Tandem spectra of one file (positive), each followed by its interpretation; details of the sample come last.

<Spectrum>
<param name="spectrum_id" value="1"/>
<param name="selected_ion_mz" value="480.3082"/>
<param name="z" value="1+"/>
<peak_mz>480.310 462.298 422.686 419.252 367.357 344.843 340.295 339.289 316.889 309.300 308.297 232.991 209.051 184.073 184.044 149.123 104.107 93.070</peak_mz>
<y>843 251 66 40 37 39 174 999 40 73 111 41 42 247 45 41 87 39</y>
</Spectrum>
Composition C23H47NO7P+; not identified further. Likely class: Glycerophospholipids. Estimated probability 0.99. Retention time: 8.4 min.
Peaks: m/z 480.310 precursor | m/z 462.298 C23H45NO6P+ | m/z 339.289 C21H39O3+ | m/z 184.073 C5H15NO4P+ | m/z 104.107 C5H14NO+

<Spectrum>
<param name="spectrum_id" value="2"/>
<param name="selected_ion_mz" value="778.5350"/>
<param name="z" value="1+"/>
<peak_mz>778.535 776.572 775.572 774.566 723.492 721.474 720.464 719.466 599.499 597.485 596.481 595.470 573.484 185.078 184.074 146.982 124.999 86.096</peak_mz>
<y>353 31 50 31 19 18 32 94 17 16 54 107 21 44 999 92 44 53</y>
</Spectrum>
[M+H]+ of PC 36:6, C44H76NO8P. Estimated probability 0.99. Retention time: 11.5 min.
Peaks: m/z 778.535 precursor | m/z 719.466 C41H68O8P+ | m/z 184.074 C5H15NO4P+ | m/z 124.999 C2H6O4P+ | m/z 86.096 C5H12N+

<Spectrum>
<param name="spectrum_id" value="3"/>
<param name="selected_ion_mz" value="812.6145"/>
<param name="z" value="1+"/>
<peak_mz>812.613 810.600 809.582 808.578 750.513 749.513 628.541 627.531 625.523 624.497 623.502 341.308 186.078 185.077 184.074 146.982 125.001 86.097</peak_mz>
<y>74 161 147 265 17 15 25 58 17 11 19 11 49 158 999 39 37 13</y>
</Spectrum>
C46H87NO8P+; most likely C46H86NO8P as [M+H]+. No structure assigned. Likely class: Glycerophospholipids. Estimated probability 0.97. Retention time: 11.8 min.
Peaks: m/z 812.613 precursor | m/z 627.531 C41H71O4+ | m/z 184.074 C5H15NO4P+

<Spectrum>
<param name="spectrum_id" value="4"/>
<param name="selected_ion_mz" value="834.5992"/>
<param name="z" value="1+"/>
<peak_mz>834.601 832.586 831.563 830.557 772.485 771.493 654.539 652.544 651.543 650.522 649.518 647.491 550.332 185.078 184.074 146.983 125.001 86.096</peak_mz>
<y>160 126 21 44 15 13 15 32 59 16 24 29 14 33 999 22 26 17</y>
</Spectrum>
Composition C46H86NNaO8P+; not identified further. This ion alone may not settle the call. Estimated probability 0.97. Retention time: 11.8 min.

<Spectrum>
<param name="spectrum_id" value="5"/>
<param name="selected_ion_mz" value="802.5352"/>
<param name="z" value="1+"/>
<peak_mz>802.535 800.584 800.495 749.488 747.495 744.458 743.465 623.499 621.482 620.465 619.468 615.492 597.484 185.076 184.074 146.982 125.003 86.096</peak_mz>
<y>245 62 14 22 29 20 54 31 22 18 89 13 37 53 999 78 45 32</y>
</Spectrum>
Composition C44H78NNaO8P+; not identified further. Likely class: Glycerophospholipids. Estimated probability 0.94. Retention time: 10.7 min.
Peaks: m/z 802.535 precursor | m/z 743.465 C41H69NaO8P+ | m/z 146.982 C2H5NaO4P+

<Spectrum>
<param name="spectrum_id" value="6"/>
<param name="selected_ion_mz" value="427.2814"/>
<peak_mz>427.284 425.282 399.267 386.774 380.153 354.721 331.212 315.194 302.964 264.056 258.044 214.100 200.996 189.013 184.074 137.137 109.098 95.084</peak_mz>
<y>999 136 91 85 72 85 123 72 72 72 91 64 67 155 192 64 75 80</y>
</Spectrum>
No annotation. Retention time: 9.8 min.

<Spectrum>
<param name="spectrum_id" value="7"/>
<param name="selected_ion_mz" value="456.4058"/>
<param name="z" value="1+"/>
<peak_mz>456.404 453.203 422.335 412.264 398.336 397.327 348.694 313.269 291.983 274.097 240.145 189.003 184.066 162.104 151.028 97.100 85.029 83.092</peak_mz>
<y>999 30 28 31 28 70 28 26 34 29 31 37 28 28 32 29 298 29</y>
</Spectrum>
Composition C27H54NO4+; not identified further. Estimated probability 0.94. Retention time: 10.4 min.
Peaks: m/z 456.404 precursor | m/z 97.100 C7H13+ | m/z 85.029 C4H5O2+

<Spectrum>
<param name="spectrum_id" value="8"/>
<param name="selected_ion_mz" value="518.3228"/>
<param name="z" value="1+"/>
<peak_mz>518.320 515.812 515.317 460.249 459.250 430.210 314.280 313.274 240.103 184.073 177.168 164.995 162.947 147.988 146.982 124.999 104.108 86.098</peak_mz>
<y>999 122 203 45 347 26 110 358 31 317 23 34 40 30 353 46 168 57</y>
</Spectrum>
[M+Na]+ of LPC 16:0, C24H50NO7P. Estimated probability 0.91. Retention time: 8.1 min.
Peaks: m/z 518.320 precursor | m/z 459.250 C21H41NaO7P+ | m/z 313.274 C19H37O3+ | m/z 146.982 C2H5NaO4P+ | m/z 104.108 C5H14NO+

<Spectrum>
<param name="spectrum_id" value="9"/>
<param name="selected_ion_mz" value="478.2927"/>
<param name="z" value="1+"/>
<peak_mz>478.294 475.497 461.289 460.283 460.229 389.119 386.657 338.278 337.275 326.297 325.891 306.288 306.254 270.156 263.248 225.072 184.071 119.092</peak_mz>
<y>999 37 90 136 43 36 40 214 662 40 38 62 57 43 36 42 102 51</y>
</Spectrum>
Composition C23H45NO7P+; not identified further. Likely class: Glycerophospholipids. Estimated probability 0.97. Retention time: 7.9 min.
Peaks: m/z 478.294 precursor | m/z 460.283 C23H43NO6P+ | m/z 337.275 C21H37O3+

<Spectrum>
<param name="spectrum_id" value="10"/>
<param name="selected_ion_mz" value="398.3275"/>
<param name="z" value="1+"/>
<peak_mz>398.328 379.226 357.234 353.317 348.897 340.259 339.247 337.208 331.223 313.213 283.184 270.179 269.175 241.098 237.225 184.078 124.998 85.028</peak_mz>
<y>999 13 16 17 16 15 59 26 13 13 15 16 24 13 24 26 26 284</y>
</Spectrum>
Composition C23H44NO4+; not identified further. Estimated probability 0.94. Retention time: 8.1 min.
Peaks: m/z 398.328 precursor | m/z 269.175 C15H25O4+ | m/z 85.028 C4H5O2+

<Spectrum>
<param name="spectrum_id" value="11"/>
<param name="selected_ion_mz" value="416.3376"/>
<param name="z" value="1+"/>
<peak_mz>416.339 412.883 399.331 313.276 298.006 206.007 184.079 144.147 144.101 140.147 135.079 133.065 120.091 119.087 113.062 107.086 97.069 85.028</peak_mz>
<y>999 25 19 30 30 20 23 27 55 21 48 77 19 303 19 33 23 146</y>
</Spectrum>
Level 3: CAR 16:0;O | C23H45NO5 | [M+H]+. Retention time: 7.8 min.
Peaks: m/z 416.339 precursor | m/z 144.101 C7H14NO2+ | m/z 133.065 C9H9O+ | m/z 107.086 C8H11+ | m/z 85.028 C4H5O2+

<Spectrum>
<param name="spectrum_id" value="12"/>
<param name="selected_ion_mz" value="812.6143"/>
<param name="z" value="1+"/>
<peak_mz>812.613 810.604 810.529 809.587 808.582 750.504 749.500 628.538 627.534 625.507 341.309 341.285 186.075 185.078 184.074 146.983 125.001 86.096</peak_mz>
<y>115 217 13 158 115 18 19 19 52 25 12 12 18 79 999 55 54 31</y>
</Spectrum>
C46H87NO8P+; most likely C46H86NO8P as [M+H]+. No structure assigned. Estimated probability 0.98. Retention time: 10.8 min.
Peaks: m/z 812.613 precursor | m/z 627.534 C41H71O4+ | m/z 184.074 C5H15NO4P+ | m/z 146.983 C4H4O4P+

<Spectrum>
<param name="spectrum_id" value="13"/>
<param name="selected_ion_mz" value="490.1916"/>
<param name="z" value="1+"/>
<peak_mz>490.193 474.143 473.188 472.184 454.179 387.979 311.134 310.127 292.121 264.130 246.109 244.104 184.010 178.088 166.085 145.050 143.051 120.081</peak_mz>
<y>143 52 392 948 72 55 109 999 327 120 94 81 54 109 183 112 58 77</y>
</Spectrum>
C21H32NO12+; most likely C21H31NO12 as [M+H]+. No structure assigned. Estimated probability 0.94. Retention time: 1.2 min.
Candidates for C21H31NO12 [M+H]+, with the chance of each: O=C(O)C(Cc1ccccc1)NCC1(O)OCC(O)C(OC2OC(CO)C(O)C(O)C2O)C1O, p=0.30 | O=C(O)C(Cc1ccccc1)NCC1(O)OC(CO)C(OC2OC(CO)C(O)C(O)C2O)C1O (in silico), p=0.05 | not listed, p=0.65
Peaks: m/z 490.193 precursor | m/z 472.184 C21H30NO11+ | m/z 311.134 C12H23O9+ | m/z 310.127 C15H20NO6+ | m/z 145.050 C6H9O4+ | m/z 120.081 C8H10N+

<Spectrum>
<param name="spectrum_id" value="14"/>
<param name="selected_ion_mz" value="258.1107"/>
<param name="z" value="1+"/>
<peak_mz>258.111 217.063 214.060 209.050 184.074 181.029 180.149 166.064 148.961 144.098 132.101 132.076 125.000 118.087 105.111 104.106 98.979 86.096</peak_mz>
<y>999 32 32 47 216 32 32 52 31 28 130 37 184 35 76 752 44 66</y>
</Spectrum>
Formula C8H20NO6P, ion [M+H]+. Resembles Glycero-3-phosphocholine (C[N+](C)(C)CCOP(=O)([O-])OCC(O)CO) but not peak for peak; possibly an isomer. Retention time: 0.3 min.
Peaks: m/z 258.111 precursor | m/z 184.074 C5H15NO4P+ | m/z 125.000 C2H6O4P+ | m/z 104.106 C5H14NO+ | m/z 86.096 C5H12N+

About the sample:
Sample origin: Mus musculus
Acquired on: maXis
Study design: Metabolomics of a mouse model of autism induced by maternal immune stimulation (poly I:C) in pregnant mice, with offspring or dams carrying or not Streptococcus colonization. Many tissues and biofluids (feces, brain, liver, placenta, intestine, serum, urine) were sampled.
This injection: treatment: poly I:C, no Streptococcus; material: fetal liver
Project: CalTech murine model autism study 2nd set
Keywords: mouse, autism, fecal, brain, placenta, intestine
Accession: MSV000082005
